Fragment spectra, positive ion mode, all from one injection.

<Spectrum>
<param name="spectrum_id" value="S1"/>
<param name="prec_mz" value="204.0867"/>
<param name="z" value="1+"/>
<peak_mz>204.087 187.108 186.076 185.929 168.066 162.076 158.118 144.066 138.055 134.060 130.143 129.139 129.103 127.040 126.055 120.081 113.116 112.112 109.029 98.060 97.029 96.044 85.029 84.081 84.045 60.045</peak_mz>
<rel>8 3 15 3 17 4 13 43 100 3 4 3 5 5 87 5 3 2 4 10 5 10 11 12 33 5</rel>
<assignment>"C8H14NO5+ precursor" "" "C8H12NO4+ (H2O lost)" "" "C8H10NO3+ (2 H2O lost)" "" "" "C6H10NO3+ (C2H4O2 lost)" "C7H8NO2+ (CH6O3 lost)" "" "" "" "" "C6H7O3+ (C2H7NO2 lost)" "C6H8NO2+ (C2H6O3 lost)" "" "" "" "" "C5H8NO+" "C5H5O2+" "C5H6NO+" "C4H5O2+" "C5H10N+" "C4H6NO+" "C2H6NO+"</assignment>
</Spectrum>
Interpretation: The ion is C8H14NO5+. Possibly formed in the source. Confidence 1.00. Retention 2.7 min. Collision energy 32.

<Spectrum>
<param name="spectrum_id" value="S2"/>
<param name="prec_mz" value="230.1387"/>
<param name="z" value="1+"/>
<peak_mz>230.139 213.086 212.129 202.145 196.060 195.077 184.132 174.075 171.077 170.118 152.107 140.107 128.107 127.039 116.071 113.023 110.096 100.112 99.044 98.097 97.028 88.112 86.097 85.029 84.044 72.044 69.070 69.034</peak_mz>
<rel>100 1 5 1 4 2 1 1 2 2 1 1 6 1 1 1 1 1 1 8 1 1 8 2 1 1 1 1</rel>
<assignment>"C11H20NO4+ precursor" "" "C11H18NO3+ (H2O lost)" "" "" "" "" "C7H12NO4+ (C4H8 lost)" "" "C9H16NO2+ (C2H4O2 lost)" "C9H14NO+ (C2H6O3 lost)" "C8H14NO+ (C3H6O3 lost)" "C7H14NO+" "C6H7O3+" "C5H10NO2+" "C5H5O3+" "C7H12N+" "C6H14N+" "C5H7O2+" "C6H12N+" "C5H5O2+" "C5H14N+" "C5H12N+" "C4H5O2+" "C4H6NO+" "C3H6NO+" "C5H9+" "C4H5O+"</assignment>
</Spectrum>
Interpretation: The ion is C11H20NO4+. Confidence 0.99. Retention 2.7 min. Collision energy 32.

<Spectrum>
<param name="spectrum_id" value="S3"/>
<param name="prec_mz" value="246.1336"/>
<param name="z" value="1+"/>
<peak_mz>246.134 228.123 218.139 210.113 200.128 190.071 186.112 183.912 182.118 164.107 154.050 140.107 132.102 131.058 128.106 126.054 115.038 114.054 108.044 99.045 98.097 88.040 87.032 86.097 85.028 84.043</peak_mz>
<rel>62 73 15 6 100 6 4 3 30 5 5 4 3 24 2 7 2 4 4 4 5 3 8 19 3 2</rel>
<assignment>"C11H20NO5+ precursor" "C11H18NO4+ (H2O lost)" "C10H20NO4+ (CO lost)" "C11H16NO3+ (2 H2O lost)" "C10H18NO3+ (CH2O2 lost)" "C7H12NO5+ (C4H8 lost)" "C9H16NO3+ (C2H4O2 lost)" "" "C10H16NO2+ (CH2O2 + H2O lost)" "C10H14NO+ (CH6O4 lost)" "" "C8H14NO+" "" "" "" "" "" "" "" "" "C6H12N+" "" "" "C5H12N+" "" ""</assignment>
</Spectrum>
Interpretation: The ion is C11H20NO5+. Likely class: Carboxylic acids and derivatives. Confidence 1.00. Retention 2.7 min. Collision energy 32.

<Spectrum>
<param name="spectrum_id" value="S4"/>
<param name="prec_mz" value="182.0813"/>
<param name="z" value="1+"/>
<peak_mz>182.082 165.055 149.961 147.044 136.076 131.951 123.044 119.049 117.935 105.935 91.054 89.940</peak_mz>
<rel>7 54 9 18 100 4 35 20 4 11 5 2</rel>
<assignment>"C9H12NO3+ precursor" "C9H9O3+ (NH3 lost)" "" "C9H7O2+ (H2O + NH3 lost)" "C8H10NO+ (CH2O2 lost)" "" "C7H7O2+ (C2H5NO lost)" "C8H7O+ (CH5NO2 lost)" "" "" "C7H7+ (C2H5NO3 lost)" ""</assignment>
</Spectrum>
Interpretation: [M+H]+ of Tyrosine (C9H11NO3); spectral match. NC(Cc1ccc(O)cc1)C(=O)O A positional isomer or stereoisomer could give the same spectrum. Belongs to Organic acids and derivatives / Carboxylic acids and derivatives. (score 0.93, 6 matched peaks). Retention 2.7 min. Collision energy 32.

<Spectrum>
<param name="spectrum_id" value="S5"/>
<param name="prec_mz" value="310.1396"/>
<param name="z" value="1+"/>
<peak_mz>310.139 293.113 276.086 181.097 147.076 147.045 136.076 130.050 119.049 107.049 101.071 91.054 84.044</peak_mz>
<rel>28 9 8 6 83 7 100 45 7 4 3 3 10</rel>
<assignment>"C14H20N3O5+ precursor" "C14H17N2O5+ (NH3 lost)" "" "C9H13N2O2+" "C5H11N2O3+" "" "C8H10NO+" "C5H8NO3+" "C8H7O+" "" "" "" "C4H6NO+"</assignment>
</Spectrum>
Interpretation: The ion is C14H20N3O5+. Likely class: Carboxylic acids and derivatives. Possibly formed in the source. Confidence 1.00. Retention 2.7 min. Collision energy 32.

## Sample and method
Organism: Homo sapiens
Mass spectrometer: Thermo Q Exactive HF-X Orbitrap
Sample: clinical group: low semen quality; material: seminal plasma; birth outcome: Not-live birth; seminal quality: LSQ; chromatography: Reversed phase; Acquity UPLC HSS T3 C18 (100 x 2.1mm, 1.8um)
Project: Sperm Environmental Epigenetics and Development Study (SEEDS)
